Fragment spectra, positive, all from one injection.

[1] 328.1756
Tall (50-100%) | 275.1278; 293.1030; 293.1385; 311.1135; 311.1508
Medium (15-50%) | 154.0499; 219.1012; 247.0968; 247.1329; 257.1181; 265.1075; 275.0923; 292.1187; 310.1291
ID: Composition C16H26NO6+; not identified further. (p = 1.00). Eluted at 211 s.
Annotated peaks: 293.1385 C16H21O5+ loss of H2O + NH3; 275.1278 C16H19O4+ loss of 2 H2O + NH3; 265.1075 C14H17O5+ loss of C2H9NO; 257.1181 C16H17O3+ loss of H9NO3; 247.1329 C15H19O3+ loss of CH7NO3; 247.0968 C14H15O4+ loss of C2H11NO2; 219.1012 C13H15O3+ loss of C3H11NO3; 154.0499 C7H8NO3+ loss of C9H18O3

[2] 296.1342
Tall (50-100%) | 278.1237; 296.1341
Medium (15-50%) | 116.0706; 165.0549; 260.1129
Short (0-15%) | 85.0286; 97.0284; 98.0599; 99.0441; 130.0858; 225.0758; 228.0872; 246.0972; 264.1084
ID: Ion C11H22NO8+, likely [M+H]+ of C11H21NO8; structure open. (p = 0.95). Eluted at 39 s.
Annotated peaks: 296.1341 precursor; 278.1237 C11H20NO7+ loss of H2O; 264.1084 C10H18NO7+ loss of CH4O; 260.1129 C11H18NO6+ loss of 2 H2O; 246.0972 C10H16NO6+ loss of CH6O2; 228.0872 C10H14NO5+ loss of CH8O3; 225.0758 C11H13O5+ loss of H9NO3; 165.0549 C9H9O3+ loss of C2H13NO5; 130.0858 C6H12NO2+ loss of C5H10O6; 116.0706 C5H10NO2+ loss of C6H12O6; 99.0441 C5H7O2+ loss of C6H15NO6; 98.0599 C5H8NO+ loss of C6H14O7; 97.0284 C5H5O2+ loss of C6H17NO6; 85.0286 C4H5O2+

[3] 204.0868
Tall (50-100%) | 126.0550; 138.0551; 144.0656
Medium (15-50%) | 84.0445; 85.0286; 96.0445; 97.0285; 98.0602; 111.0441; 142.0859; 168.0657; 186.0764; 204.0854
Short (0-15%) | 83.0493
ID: Composition C8H14NO5+; not identified further. (p = 1.00). Eluted at 40 s.
Annotated peaks: 204.0854 precursor; 186.0764 C8H12NO4+ loss of H2O; 168.0657 C8H10NO3+ loss of 2 H2O; 144.0656 C6H10NO3+ loss of C2H4O2; 142.0859 C7H12NO2+ loss of CH2O3; 138.0551 C7H8NO2+ loss of CH6O3; 126.0550 C6H8NO2+ loss of C2H6O3; 111.0441 C6H7O2+ loss of C2H7NO3; 98.0602 C5H8NO+ loss of C3H6O4; 97.0285 C5H5O2+ loss of C3H9NO3; 96.0445 C5H6NO+ loss of C3H8O4; 85.0286 C4H5O2+ loss of C4H9NO3; 84.0445 C4H6NO+ loss of C4H8O4; 83.0493 C5H7O+ loss of C3H7NO4

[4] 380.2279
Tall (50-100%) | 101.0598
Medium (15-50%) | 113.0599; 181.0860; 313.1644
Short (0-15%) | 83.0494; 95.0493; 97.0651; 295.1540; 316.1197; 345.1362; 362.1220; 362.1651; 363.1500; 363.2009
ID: Ion C17H34NO8+, likely [M+NH4]+ of C17H30O8; structure open. (p = 0.97). Eluted at 215 s.
Annotated peaks: 363.2009 C17H31O8+ loss of NH3; 313.1644 C16H25O6+ loss of CH9NO2; 295.1540 C16H23O5+ loss of CH11NO3; 181.0860 C10H13O3+ loss of C7H21NO5; 113.0599 C6H9O2+; 101.0598 C5H9O2+; 97.0651 C6H9O+; 95.0493 C6H7O+; 83.0494 C5H7O+

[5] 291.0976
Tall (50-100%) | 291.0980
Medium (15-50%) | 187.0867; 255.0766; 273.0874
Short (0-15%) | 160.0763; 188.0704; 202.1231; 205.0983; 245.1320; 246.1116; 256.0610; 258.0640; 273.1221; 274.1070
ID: Ion C14H15N2O5+, likely [M+H]+ of C14H14N2O5; structure open. (p = 0.84). Eluted at 200 s.
Annotated peaks: 291.0980 precursor; 273.0874 C14H13N2O4+ loss of H2O; 258.0640 C13H10N2O4+•; 256.0610 C14H10NO4+ loss of H2O + NH3; 255.0766 C14H11N2O3+ loss of 2 H2O; 205.0983 C11H13N2O2+ loss of C3H2O3; 188.0704 C11H10NO2+ loss of C3H5NO3; 187.0867 C11H11N2O+ loss of C3H4O4; 160.0763 C10H10NO+ loss of C4H5NO4

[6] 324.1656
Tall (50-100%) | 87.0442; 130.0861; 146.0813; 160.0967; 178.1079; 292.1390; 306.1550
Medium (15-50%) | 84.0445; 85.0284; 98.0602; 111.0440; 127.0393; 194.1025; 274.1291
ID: Composition C13H26NO8+; not identified further. Likely class: Organooxygen compounds. (p = 0.98). Eluted at 53 s.
Annotated peaks: 306.1550 C13H24NO7+ loss of H2O; 292.1390 C12H22NO7+ loss of CH4O; 274.1291 C12H20NO6+ loss of CH6O2; 194.1025 C7H16NO5+ loss of C6H10O3; 178.1079 C7H16NO4+ loss of C6H10O4; 160.0967 C7H14NO3+ loss of C6H12O5; 146.0813 C6H12NO3+ loss of C7H14O5; 130.0861 C6H12NO2+ loss of C7H14O6; 127.0393 C6H7O3+ loss of C7H19NO5; 111.0440 C6H7O2+; 98.0602 C5H8NO+; 87.0442 C4H7O2+; 85.0284 C4H5O2+; 84.0445 C4H6NO+

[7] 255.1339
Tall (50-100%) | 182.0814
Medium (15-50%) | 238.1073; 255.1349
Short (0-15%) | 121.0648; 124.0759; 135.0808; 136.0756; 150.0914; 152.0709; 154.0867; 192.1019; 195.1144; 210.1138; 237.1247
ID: Composition C12H19N2O4+; not identified further. (p = 0.98). Eluted at 184 s.
Annotated peaks: 255.1349 precursor; 238.1073 C12H16NO4+ loss of NH3; 192.1019 C11H14NO2+ loss of CH5NO2; 182.0814 C9H12NO3+ loss of C3H7NO; 154.0867 C8H12NO2+ loss of C4H7NO2; 152.0709 C8H10NO2+ loss of C4H9NO2; 150.0914 C9H12NO+ loss of C3H7NO3; 136.0756 C8H10NO+ loss of C4H9NO3; 135.0808 C9H11O+ loss of C3H8N2O3; 124.0759 C7H10NO+ loss of C5H9NO3; 121.0648 C8H9O+ loss of C4H10N2O3

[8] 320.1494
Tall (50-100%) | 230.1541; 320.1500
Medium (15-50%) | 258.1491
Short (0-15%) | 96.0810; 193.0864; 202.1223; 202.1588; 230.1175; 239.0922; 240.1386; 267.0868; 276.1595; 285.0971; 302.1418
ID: Ion C17H22NO5+, likely [M+H]+ of C17H21NO5; structure open. (p = 0.88). Eluted at 175 s.
Annotated peaks: 320.1500 precursor; 276.1595 C16H22NO3+ loss of CO2; 258.1491 C16H20NO2+ loss of CH2O3; 240.1386 C16H18NO+ loss of CH4O4; 239.0922 C12H15O5+ loss of C5H7N; 230.1541 C15H20NO+ loss of C2H2O4; 202.1588 C14H20N+ loss of C3H2O5; 202.1223 C13H16NO+ loss of C4H6O4

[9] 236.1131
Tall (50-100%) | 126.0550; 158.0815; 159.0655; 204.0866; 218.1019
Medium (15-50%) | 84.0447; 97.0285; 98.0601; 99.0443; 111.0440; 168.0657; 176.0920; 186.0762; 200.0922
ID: Ion C9H18NO6+, likely [M+H]+ of C9H17NO6; structure open. (p = 0.85). Eluted at 52 s.
Annotated peaks: 218.1019 C9H16NO5+ loss of H2O; 204.0866 C8H14NO5+ loss of CH4O; 200.0922 C9H14NO4+ loss of 2 H2O; 186.0762 C8H12NO4+ loss of CH6O2; 176.0920 C7H14NO4+ loss of C2H4O2; 168.0657 C8H10NO3+ loss of CH8O3; 159.0655 C7H11O4+ loss of C2H7NO2; 158.0815 C7H12NO3+ loss of C2H6O3; 126.0550 C6H8NO2+ loss of C3H10O4; 111.0440 C6H7O2+ loss of C3H11NO4; 99.0443 C5H7O2+ loss of C4H11NO4; 98.0601 C5H8NO+ loss of C4H10O5; 97.0285 C5H5O2+ loss of C4H13NO4; 84.0447 C4H6NO+ loss of C5H12O5

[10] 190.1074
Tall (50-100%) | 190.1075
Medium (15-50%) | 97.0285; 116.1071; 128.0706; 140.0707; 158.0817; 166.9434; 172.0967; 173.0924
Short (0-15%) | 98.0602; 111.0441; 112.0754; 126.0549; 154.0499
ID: Composition C8H16NO4+; not identified further. (p = 0.99). Eluted at 39 s.
Annotated peaks: 190.1075 precursor; 172.0967 C8H14NO3+ loss of H2O; 158.0817 C7H12NO3+ loss of CH4O; 140.0707 C7H10NO2+ loss of CH6O2; 128.0706 C6H10NO2+ loss of C2H6O2; 126.0549 C6H8NO2+ loss of C2H8O2; 116.1071 C6H14NO+ loss of C2H2O3; 112.0754 C6H10NO+ loss of C2H6O3; 111.0441 C6H7O2+ loss of C2H9NO2; 98.0602 C5H8NO+ loss of C3H8O3; 97.0285 C5H5O2+ loss of C3H11NO2

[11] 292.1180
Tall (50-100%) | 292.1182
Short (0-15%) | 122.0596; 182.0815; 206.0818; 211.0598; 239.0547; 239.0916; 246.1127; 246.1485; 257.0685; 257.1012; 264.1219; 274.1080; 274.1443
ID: Composition C15H18NO5+; not identified further. (p = 0.99). Eluted at 146 s.
Annotated peaks: 292.1182 precursor; 274.1080 C15H16NO4+ loss of H2O; 246.1127 C14H16NO3+ loss of CH2O2; 239.0916 C12H15O5+ loss of C3H3N; 211.0598 C10H11O5+ loss of C5H7N; 206.0818 C11H12NO3+ loss of C4H6O2; 182.0815 C9H12NO3+ loss of C6H6O2; 122.0596 C7H8NO+ loss of C8H10O4

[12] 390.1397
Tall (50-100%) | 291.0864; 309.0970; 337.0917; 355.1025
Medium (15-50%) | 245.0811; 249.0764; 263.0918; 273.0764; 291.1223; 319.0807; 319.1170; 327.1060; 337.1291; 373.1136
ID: Ion C16H24NO10+, likely [M+NH4]+ of C16H20O10; structure open. (p = 0.97). Eluted at 158 s.
Annotated peaks: 373.1136 C16H21O10+ loss of NH3; 355.1025 C16H19O9+ loss of H2O + NH3; 337.0917 C16H17O8+ loss of 2 H2O + NH3; 319.0807 C16H15O7+ loss of H9NO3; 309.0970 C15H17O7+ loss of CH7NO3; 291.0864 C15H15O6+ loss of CH9NO4; 273.0764 C15H13O5+ loss of CH11NO5; 263.0918 C14H15O5+ loss of C2H9NO5; 249.0764 C13H13O5+ loss of C3H11NO5; 245.0811 C14H13O4+ loss of C2H11NO6

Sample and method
Source given for the study: environmental samples
Mass spectrometer: Q Exactive
Sample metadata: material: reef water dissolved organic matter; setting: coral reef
Study: Moorea2021 Diel PearlJam Recharge
Accession: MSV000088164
